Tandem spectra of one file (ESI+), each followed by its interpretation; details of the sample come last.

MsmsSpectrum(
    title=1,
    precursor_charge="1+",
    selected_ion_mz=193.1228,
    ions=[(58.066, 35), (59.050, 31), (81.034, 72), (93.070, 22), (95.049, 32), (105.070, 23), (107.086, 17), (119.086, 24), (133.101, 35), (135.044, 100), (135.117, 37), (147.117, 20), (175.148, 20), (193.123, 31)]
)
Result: The ion is C12H17O2+. Estimated probability 0.99. tR 3.1 min.

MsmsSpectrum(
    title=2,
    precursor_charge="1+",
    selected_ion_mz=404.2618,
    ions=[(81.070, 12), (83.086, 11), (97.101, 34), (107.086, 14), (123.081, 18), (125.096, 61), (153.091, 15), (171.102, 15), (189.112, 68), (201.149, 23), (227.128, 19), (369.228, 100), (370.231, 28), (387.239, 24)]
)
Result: C20H38NO7+; most likely C20H34O7 as [M+NH4]+. No structure assigned. Estimated probability 0.96. tR 3.7 min.

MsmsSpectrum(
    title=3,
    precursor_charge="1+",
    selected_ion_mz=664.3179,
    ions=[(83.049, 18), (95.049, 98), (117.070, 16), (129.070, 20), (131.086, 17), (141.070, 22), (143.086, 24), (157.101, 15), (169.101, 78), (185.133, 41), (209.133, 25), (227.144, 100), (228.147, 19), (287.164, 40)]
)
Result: C30H50NO15+; most likely C30H46O15 as [M+NH4]+. No structure assigned. Estimated probability 0.92. tR 3.3 min.

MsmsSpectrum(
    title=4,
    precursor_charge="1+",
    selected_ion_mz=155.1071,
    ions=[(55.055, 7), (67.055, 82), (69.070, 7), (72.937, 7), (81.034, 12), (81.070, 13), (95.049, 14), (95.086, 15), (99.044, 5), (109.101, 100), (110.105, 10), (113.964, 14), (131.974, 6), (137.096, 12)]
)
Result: The ion is C9H15O2+. Estimated probability 1.00. tR 3.1 min.

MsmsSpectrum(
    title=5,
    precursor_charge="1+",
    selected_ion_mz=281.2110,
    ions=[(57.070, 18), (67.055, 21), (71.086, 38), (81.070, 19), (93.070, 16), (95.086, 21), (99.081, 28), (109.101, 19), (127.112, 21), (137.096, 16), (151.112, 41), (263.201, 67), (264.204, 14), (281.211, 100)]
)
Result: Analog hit: FA 18:3;O2 | [M+H-H2O]+ | delta -12.0000 | -C. That gives C17H29O3+. The link is tentative. tR 3.7 min.

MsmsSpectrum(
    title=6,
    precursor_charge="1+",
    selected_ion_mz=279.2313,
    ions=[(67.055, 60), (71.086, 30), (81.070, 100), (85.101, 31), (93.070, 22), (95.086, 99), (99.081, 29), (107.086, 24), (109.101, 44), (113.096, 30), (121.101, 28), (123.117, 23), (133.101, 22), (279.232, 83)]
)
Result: The ion is C18H31O2+. Class: Fatty Acyls. Estimated probability 1.00. tR 3.6 min.

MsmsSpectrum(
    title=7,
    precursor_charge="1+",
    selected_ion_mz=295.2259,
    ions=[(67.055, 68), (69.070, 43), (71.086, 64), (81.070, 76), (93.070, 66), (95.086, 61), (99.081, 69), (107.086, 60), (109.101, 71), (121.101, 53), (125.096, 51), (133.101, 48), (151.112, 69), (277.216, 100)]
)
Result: The ion is C18H31O3+. Class: Fatty Acyls. Estimated probability 0.96. tR 3.5 min.

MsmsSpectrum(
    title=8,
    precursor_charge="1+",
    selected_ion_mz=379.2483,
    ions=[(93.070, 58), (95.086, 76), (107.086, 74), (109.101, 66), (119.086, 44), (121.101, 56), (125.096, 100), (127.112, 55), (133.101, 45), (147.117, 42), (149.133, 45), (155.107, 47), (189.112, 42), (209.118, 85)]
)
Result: The ion is C22H35O5+. Estimated probability 1.00. tR 3.2 min.

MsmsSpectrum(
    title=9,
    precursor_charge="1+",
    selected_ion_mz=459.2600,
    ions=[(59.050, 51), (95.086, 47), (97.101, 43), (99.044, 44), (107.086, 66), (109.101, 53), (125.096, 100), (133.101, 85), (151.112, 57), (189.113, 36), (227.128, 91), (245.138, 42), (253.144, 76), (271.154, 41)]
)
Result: The ion is C23H39O9+. Estimated probability 0.96. tR 3.2 min.

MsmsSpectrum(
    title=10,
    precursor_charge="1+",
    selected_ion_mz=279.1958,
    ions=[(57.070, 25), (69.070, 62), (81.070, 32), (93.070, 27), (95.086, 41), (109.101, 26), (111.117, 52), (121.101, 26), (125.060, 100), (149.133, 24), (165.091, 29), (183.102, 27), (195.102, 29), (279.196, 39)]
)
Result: The ion is C17H27O3+. Estimated probability 0.99. tR 3.5 min.

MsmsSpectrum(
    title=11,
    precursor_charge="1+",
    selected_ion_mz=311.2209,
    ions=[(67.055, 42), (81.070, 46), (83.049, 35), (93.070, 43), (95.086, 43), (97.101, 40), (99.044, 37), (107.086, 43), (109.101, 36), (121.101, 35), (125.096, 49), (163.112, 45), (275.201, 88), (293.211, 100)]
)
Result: The ion is C18H31O4+. Class: Fatty Acyls. Estimated probability 1.00. tR 3.4 min.

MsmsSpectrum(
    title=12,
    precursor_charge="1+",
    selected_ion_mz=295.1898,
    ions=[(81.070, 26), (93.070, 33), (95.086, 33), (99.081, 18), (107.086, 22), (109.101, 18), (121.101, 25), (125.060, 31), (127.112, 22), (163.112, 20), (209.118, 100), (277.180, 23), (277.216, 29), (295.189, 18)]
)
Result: C17H27O4+; most likely C17H26O4 as [M+H]+. No structure assigned. Estimated probability 0.86. tR 3.1 min.

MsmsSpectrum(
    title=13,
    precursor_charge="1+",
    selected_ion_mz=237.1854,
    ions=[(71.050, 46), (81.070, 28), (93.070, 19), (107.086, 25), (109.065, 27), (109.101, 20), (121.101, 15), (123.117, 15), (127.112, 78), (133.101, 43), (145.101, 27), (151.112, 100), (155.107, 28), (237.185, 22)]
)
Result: The ion is C15H25O2+. Estimated probability 1.00. tR 3.3 min.

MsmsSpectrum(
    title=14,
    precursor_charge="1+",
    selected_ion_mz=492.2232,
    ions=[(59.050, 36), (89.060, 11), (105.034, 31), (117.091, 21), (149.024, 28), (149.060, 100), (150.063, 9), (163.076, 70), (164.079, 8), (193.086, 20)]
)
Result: C25H34NO9+; most likely C25H30O9 as [M+NH4]+. No structure assigned. Class: Benzene and substituted derivatives. Estimated probability 0.99. tR 3.6 min.

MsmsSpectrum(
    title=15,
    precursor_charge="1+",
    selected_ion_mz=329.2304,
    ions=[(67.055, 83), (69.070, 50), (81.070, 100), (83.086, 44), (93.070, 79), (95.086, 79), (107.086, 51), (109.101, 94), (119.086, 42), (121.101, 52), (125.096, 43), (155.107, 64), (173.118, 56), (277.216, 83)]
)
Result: The ion is C18H33O5+. Estimated probability 1.00. tR 3.6 min.

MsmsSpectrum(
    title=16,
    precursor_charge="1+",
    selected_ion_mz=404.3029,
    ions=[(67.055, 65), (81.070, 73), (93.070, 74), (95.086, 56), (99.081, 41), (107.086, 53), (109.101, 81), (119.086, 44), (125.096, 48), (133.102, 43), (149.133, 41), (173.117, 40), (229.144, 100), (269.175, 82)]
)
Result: C21H42NO6+; most likely C21H38O6 as [M+NH4]+. No structure assigned. Estimated probability 0.95. tR 3.5 min.

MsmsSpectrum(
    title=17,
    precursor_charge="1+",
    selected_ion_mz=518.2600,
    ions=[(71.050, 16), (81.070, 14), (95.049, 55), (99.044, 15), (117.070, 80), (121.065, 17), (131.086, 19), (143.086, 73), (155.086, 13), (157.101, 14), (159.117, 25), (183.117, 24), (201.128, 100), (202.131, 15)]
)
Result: C24H40NO11+; most likely C24H36O11 as [M+NH4]+. No structure assigned. Estimated probability 0.96. tR 3.2 min.

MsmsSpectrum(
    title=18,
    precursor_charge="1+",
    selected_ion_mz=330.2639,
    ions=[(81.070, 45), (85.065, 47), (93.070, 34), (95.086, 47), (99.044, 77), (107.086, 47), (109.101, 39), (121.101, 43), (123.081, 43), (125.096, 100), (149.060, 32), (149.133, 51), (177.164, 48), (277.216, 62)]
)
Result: C18H36NO4+; most likely C18H32O4 as [M+NH4]+. No structure assigned. Estimated probability 0.98. tR 3.3 min.

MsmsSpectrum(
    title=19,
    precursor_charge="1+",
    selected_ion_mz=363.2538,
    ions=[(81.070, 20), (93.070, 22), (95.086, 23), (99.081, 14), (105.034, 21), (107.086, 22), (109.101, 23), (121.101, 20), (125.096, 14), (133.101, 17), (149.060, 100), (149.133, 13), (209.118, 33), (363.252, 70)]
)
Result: The ion is C22H35O4+. Estimated probability 0.98. tR 3.3 min.

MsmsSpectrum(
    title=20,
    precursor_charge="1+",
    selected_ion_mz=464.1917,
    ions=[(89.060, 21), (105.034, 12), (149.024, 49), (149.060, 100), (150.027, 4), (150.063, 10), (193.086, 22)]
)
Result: C23H30NO9+; most likely C23H26O9 as [M+NH4]+. No structure assigned. Class: Benzene and substituted derivatives. Estimated probability 0.99. tR 3.2 min.
Structure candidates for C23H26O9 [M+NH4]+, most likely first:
  O=C(OCCOCCOC(=O)c1ccccc1C(=O)OCCOCCO)c1ccccc1 (in silico) (0.23)
  not listed (0.77)

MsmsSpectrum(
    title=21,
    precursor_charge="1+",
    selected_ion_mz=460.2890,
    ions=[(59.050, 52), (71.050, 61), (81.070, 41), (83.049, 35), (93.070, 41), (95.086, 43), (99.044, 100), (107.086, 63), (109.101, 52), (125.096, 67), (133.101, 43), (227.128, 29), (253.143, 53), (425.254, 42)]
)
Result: C23H42NO8+; most likely C23H38O8 as [M+NH4]+. No structure assigned. Estimated probability 0.94. tR 3.5 min.

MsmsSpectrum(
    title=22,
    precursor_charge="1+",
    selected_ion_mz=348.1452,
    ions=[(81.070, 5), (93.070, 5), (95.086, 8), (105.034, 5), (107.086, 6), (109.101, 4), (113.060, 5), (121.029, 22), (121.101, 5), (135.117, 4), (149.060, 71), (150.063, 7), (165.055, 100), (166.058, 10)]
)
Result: C18H22NO6+; most likely C18H18O6 as [M+NH4]+. No structure assigned. Class: Benzene and substituted derivatives. Estimated probability 0.97. tR 3.3 min.

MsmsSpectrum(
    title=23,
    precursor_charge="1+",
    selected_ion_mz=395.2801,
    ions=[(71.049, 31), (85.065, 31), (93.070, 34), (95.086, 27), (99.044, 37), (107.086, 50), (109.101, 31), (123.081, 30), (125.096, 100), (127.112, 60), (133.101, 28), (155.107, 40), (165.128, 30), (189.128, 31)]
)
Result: The ion is C23H39O5+. Estimated probability 0.98. tR 3.2 min.

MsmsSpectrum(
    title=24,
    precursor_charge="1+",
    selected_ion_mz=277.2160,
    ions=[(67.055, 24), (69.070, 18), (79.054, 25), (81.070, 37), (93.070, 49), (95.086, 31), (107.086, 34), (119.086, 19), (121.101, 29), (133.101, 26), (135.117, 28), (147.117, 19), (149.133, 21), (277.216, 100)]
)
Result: The ion is C18H29O2+. Estimated probability 1.00. tR 3.7 min.

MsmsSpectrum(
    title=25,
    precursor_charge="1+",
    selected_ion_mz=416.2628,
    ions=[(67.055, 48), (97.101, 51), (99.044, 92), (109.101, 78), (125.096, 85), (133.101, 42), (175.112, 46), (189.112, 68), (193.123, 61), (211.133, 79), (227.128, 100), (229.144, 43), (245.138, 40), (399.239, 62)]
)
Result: C21H38NO7+; most likely C21H34O7 as [M+NH4]+. No structure assigned. Estimated probability 0.95. tR 3.2 min.

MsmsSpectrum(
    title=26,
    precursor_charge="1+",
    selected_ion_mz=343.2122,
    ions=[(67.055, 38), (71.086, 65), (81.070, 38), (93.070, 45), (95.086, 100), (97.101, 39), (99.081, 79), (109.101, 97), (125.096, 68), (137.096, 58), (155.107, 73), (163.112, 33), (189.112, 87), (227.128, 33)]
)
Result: The ion is C18H31O6+. Estimated probability 0.96. tR 3.6 min.

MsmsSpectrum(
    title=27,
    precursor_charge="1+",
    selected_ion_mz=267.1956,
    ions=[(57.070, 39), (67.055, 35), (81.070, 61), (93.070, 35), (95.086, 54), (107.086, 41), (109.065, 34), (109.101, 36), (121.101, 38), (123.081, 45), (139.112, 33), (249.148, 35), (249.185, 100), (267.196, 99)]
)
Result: C16H27O3+; most likely C16H26O3 as [M+H]+. No structure assigned. Estimated probability 0.82. tR 3.4 min.

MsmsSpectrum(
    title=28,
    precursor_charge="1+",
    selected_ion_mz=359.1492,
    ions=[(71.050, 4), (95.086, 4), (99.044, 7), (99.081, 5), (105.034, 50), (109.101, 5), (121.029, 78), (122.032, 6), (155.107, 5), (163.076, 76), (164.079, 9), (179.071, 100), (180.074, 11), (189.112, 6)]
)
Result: C20H23O6+; most likely C20H22O6 as [M+H]+. No structure assigned. Class: Benzene and substituted derivatives. Estimated probability 0.99. tR 3.7 min.

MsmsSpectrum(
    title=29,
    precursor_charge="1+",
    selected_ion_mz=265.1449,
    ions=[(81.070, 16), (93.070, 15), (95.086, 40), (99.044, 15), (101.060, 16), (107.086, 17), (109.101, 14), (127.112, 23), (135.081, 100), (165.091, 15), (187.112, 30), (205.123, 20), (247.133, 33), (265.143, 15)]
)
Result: The ion is C15H21O4+. Estimated probability 1.00. tR 3.4 min.

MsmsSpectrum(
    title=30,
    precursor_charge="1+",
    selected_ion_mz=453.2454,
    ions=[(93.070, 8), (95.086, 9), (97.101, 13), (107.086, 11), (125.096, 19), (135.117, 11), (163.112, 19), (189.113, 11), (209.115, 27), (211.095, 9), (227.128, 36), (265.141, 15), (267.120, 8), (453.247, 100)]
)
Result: The ion is C22H38NaO8+. Another ion of the same compound would help confirm this. Estimated probability 0.97. tR 3.3 min.

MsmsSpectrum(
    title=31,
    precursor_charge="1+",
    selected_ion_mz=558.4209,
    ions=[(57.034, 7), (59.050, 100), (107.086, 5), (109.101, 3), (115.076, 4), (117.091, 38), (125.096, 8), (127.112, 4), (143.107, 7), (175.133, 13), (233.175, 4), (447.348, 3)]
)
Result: Best structure, with high confidence: PPG (9), CC(O)COC(C)COC(C)COC(C)COC(C)COC(C)COC(C)COC(C)COC(C)CO (C27H56O10, [M+NH4]+). Estimated probability 0.91. tR 3.3 min.
Structure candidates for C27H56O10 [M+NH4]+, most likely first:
  PPG (9), CC(O)COC(C)COC(C)COC(C)COC(C)COC(C)COC(C)COC(C)COC(C)CO (0.91)
  not listed (0.09)

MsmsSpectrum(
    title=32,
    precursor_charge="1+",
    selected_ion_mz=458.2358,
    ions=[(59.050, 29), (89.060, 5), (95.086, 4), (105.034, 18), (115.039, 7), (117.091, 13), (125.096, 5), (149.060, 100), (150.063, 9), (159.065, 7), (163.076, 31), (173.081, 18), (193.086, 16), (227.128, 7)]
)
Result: C22H36NO9+; most likely C22H32O9 as [M+NH4]+. No structure assigned. Class: Benzene and substituted derivatives. Estimated probability 0.96. tR 3.4 min.

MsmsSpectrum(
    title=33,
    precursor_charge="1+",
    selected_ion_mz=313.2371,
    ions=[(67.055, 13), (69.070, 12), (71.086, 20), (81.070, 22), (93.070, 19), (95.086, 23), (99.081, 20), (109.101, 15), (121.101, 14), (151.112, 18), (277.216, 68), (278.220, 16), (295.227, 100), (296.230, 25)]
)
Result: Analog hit: FA 18:2;O3 | [M+H-H2O]+ | delta +2.0157 | +H2. That gives C18H33O4+. Most simply two more hydrogens (a reduced form), position undetermined. Treat the relationship as a lead only. tR 3.6 min.

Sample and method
Organism: Homo sapiens
Instrument: Q Exactive
Material: arm skin swab
Time: day 6
Extract: ethanol-water (9:1)
Method: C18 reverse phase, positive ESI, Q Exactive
Tags: SEED, untargeted metabolomics, fecal
